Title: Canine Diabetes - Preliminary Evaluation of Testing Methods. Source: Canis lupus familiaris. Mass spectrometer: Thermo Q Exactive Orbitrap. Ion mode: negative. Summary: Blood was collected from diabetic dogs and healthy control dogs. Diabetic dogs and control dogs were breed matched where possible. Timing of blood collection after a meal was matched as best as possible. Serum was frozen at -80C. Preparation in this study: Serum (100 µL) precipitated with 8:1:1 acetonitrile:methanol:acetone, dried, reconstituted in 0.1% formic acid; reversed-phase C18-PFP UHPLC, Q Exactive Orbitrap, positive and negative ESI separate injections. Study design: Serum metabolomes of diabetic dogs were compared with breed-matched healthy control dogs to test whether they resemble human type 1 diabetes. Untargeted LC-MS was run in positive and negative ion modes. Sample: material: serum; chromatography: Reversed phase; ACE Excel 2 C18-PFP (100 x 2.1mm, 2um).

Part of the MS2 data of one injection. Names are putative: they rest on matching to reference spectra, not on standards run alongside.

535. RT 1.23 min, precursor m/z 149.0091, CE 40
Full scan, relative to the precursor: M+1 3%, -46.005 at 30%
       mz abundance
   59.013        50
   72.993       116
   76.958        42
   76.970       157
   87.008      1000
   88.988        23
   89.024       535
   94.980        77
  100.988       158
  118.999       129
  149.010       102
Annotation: Ion formula C4H5O6-; adduct and structure open. Confidence 1.00.
Fragment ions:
  149.010 C4H5O6- (precursor)
  118.999 C3H3O5- (CH2O lost)
  100.988 C3HO4- (CH4O2 lost)
  87.008 C3H3O3- (CH2O3 lost)
  72.993 C2HO3- (C2H4O3 lost)
  59.013 C2H3O2- (C2H2O4 lost)

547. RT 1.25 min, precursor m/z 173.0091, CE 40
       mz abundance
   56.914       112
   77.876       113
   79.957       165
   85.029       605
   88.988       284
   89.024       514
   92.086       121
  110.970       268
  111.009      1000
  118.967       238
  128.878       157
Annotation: Ion C6H5O6-, likely [M-H]- of C6H6O6; structure open. Confidence 0.99.
Ranked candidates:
  0.12 Citric acid, O=C(O)CC(O)(CC(=O)O)C(=O)O as [M-H-H2O]-
  0.10 Aconitic acid, O=C(O)C=C(CC(=O)O)C(=O)O as [M-H]-
  0.07 7,8-dihydroxy-2,5-dioxabicyclo[2.2.2]octane-3,6-dione, O=C1OC2C(=O)OC1C(O)C2O as [M-H]-
  0.06 5-oxooxolane-2,3-dicarboxylic acid, O=C1CC(C(=O)O)C(C(=O)O)O1 as [M-H]-
  0.65 something else
Fragment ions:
  111.009 C5H3O3- (CH2O3 lost)
  89.024 C3H5O3- (C3O3 lost)
  88.988 C2HO4- (C4H4O2 lost)
  85.029 C4H5O2- (C2O4 lost)

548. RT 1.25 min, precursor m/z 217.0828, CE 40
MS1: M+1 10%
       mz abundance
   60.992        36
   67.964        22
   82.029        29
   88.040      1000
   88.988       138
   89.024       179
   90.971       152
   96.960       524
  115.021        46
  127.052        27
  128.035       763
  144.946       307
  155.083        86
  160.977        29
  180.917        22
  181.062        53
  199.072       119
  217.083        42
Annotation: Ion formula C8H13N2O5-; adduct and structure open. Likely class: Carboxylic acids and derivatives. Confidence 1.00.
Fragment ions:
  217.083 C8H13N2O5- (precursor)
  199.072 C8H11N2O4- (H2O lost)
  181.062 C8H9N2O3- (2 H2O lost)
  155.083 C7H11N2O2- (CH2O3 lost)
  128.035 C5H6NO3- (C3H7NO2 lost)
  89.024 C3H5O3-
  88.988 C2HO4-
  88.040 C3H6NO2-

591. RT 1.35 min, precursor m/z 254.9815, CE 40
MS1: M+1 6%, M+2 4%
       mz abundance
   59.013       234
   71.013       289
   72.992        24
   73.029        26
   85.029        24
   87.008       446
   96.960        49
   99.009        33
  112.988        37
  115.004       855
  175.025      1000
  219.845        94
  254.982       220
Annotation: Ion C6H7O9S-, likely [M-H]- of C6H8O9S; structure open. Confidence 0.99.
Ranked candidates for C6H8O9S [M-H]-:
  0.17 ascorbic acid 2-sulfate, O=C1OC(C(O)CO)C(O)=C1OS(=O)(=O)O
  0.13 Ascorbic acid 3-sulfate, O=C1OC(C(O)CO)C(OS(=O)(=O)O)=C1O
  0.70 something else
Fragment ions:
  254.982 C6H7O9S- (precursor)
  175.025 C6H7O6- (SO3 lost)
  115.004 C4H3O4-
  96.960 HO4S-
  87.008 C3H3O3-
  71.013 C3H3O2-
  59.013 C2H3O2-

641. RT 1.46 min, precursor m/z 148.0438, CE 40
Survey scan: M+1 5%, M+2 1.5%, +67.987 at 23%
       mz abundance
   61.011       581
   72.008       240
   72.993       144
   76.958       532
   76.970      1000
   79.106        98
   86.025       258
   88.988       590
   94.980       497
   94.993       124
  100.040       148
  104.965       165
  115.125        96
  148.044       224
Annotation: Ion C5H10NO2S-, likely [M-H]- of C5H11NO2S; structure open. Confidence 0.94.
Ranked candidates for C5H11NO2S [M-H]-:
  0.19 S-Ethyl-cysteine, CCSCC(N)C(=O)O
  0.07 2-amino-3-dimethylsulfoniopropanoate, C[S+](C)CC(N)C(=O)[O-]
  0.74 something else
Fragment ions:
  148.044 C5H10NO2S- (precursor)
  100.040 C4H6NO2- (CH4S lost)
  86.025 C3H4NO2- (C2H6S lost)
  76.970 CHO2S- (C4H9N lost)
  72.008 C2H2NO2- (C3H8S lost)
  61.011 C2H5S- (C3H5NO2 lost)

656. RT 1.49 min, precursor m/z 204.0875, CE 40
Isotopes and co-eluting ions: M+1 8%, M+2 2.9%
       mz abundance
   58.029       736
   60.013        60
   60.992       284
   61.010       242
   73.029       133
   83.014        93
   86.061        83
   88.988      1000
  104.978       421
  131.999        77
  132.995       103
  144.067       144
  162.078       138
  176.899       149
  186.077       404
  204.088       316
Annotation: Ion formula C8H14NO5-; adduct and structure open. Confidence 0.95.
Fragment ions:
  204.088 C8H14NO5- (precursor)
  186.077 C8H12NO4- (H2O lost)
  162.078 C6H12NO4- (C2H2O lost)
  144.067 C6H10NO3- (C2H4O2 lost)
  88.988 C2HO4-
  86.061 C4H8NO-
  83.014 C4H3O2-
  73.029 C3H5O2-
  60.992 CHO3-
  58.029 C2H4NO-

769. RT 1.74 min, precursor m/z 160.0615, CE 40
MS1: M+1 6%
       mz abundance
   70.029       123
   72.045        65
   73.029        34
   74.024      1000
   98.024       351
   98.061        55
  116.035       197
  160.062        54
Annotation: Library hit: CC(O)=NC(C(=O)O)C(C)O; C6H11NO4; [M-H]-.
Fragment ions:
  160.062 C6H10NO4- (precursor)
  116.035 C4H6NO3- (C2H4O lost)
  98.024 C4H4NO2- (C2H6O2 lost)
  74.024 C2H4NO2- glycinate
  72.045 C3H6NO- (C3H4O3 lost)
  70.029 C3H4NO- (C3H6O3 lost)

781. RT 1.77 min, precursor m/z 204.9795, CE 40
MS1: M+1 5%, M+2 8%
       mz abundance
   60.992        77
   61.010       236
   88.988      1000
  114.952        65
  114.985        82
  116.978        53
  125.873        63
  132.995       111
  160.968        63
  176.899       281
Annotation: Unknown.

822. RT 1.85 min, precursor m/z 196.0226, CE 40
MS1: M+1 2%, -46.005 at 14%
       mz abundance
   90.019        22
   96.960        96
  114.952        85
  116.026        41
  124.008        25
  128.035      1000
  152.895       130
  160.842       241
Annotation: Ion formula C6H7NNaO5-; adduct and structure open. Likely class: Carboxylic acids and derivatives. Another ion of the same compound would help confirm this. Confidence 0.98.
Fragment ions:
  128.035 C5H6NO3- (CHNaO2 lost)

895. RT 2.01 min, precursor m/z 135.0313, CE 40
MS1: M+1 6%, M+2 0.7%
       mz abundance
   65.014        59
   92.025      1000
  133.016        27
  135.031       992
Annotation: Ion formula C5H3N4O-; adduct and structure open. Likely class: Imidazopyrimidines. Confidence 1.00.
Fragment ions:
  135.031 C5H3N4O- (precursor)
  92.025 C4H2N3- (HNCO lost)
  65.014 C3HN2- (C2H2N2O lost)

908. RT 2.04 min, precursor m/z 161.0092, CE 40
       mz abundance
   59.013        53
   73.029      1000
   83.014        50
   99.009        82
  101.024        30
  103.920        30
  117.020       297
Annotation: Ion formula C5H5O6-; adduct and structure open. Confidence 1.00.
Fragment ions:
  117.020 C4H5O4- (CO2 lost)
  99.009 C4H3O3- (CH2O3 lost)
  83.014 C4H3O2- (CH2O4 lost)
  73.029 C3H5O2- (C2O4 lost)
  59.013 C2H3O2-

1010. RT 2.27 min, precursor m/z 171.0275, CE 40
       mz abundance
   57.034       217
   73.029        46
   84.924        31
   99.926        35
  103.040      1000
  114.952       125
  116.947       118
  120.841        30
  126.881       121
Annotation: Ion C5H8NaO5-, likely [M-H+HCOONa]- of C4H8O3; structure open. Another ion of the same compound would help confirm this. Confidence 0.93.
Fragment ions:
  103.040 C4H7O3- (CHNaO2 lost)
  73.029 C3H5O2- (C2H3NaO3 lost)
  57.034 C3H5O-

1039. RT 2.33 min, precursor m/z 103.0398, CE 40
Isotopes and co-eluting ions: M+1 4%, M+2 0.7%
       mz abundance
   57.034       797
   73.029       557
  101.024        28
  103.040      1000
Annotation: Ion formula C4H7O3-; adduct and structure open. Confidence 1.00.
Fragment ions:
  103.040 C4H7O3- (precursor)
  73.029 C3H5O2- (CH2O lost)
  57.034 C3H5O- (CH2O2 lost)

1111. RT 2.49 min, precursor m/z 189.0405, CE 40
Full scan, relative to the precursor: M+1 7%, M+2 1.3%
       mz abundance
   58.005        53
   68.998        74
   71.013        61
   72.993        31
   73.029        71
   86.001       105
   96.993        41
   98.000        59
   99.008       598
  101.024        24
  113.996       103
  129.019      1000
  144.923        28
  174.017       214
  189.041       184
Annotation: Ion formula C7H9O6-; adduct and structure open. Another ion of the same compound would help confirm this. Confidence 0.93.
Fragment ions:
  189.041 C7H9O6- (precursor)
  174.017 C6H6O6-•
  129.019 C5H5O4- (C2H4O2 lost)
  113.996 C4H2O4-•
  99.008 C4H3O3- (C3H6O3 lost)
  96.993 C4HO3- (C3H8O3 lost)
  73.029 C3H5O2-
  71.013 C3H3O2-
  68.998 C3HO2-

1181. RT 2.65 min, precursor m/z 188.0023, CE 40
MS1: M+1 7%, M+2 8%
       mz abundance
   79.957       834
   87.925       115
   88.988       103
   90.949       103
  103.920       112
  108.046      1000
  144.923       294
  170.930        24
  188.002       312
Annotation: Ion C6H6NO4S-, likely [M-H]- of C6H7NO4S; structure open. Confidence 0.99.
Ranked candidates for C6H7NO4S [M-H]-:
  0.04 (3-aminophenyl) hydrogen sulfate, Nc1cccc(OS(=O)(=O)O)c1
  0.04 4-aminophenyl hydrogen sulfate, Nc1ccc(OS(=O)(=O)O)cc1
  0.04 2-Aminophenyl sulfate, Nc1ccccc1OS(=O)(=O)O
  0.88 something else
Fragment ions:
  188.002 C6H6NO4S- (precursor)
  108.046 C6H6NO- (SO3 lost)
  88.988 C2HO4- (C4H5NS lost)

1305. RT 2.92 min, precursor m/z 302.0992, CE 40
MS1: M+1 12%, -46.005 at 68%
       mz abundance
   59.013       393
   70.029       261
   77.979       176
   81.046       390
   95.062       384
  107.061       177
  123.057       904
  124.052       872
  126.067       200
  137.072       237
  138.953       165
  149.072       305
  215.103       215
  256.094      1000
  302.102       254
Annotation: Ion formula C11H16N3O7-; adduct and structure open. Likely class: Pyrimidine nucleosides. Confidence 1.00.
Fragment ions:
  302.102 C11H16N3O7- (precursor)
  256.094 C10H14N3O5- (CH2O2 lost)
  215.103 C9H15N2O4- (C2HNO3 lost)
  149.072 C8H9N2O-
  137.072 C7H9N2O-
  126.067 C5H8N3O-
  124.052 C5H6N3O-
  123.057 C6H7N2O-
  107.061 C6H7N2-
  95.062 C5H7N2-
  81.046 C4H5N2-
  70.029 C3H4NO-
  59.013 C2H3O2-

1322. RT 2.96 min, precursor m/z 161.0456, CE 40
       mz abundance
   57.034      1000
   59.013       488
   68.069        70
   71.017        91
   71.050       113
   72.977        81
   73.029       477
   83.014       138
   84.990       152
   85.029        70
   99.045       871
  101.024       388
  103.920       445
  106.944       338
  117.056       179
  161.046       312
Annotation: Ion formula C6H9O5-; adduct and structure open. Likely class: Fatty Acyls. Confidence 1.00.
Fragment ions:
  161.046 C6H9O5- (precursor)
  117.056 C5H9O3- (CO2 lost)
  101.024 C4H5O3- (C2H4O2 lost)
  99.045 C5H7O2- (CH2O3 lost)
  85.029 C4H5O2- (C2H4O3 lost)
  83.014 C4H3O2- (C2H6O3 lost)
  73.029 C3H5O2- (C3H4O3 lost)
  71.050 C4H7O- (C2H2O4 lost)
  59.013 C2H3O2-
  57.034 C3H5O-

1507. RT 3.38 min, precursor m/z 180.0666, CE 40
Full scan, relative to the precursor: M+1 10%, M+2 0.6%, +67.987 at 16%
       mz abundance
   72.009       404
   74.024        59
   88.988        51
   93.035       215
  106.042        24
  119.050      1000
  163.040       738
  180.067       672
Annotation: Tyrosine, C9H11NO3, [M-H]-, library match (level 2). SMILES NC(Cc1ccc(O)cc1)C(=O)O. (Organic acids and derivatives / Carboxylic acids and derivatives).
Fragment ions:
  180.067 C9H10NO3- (precursor)
  163.040 C9H7O3- (NH3 lost)
  119.050 C8H7O- (CH3NO2 lost)
  93.035 C6H5O- (piece *c1ccc(O)cc1)
  74.024 C2H4NO2- glycinate
  72.009 C2H2NO2-
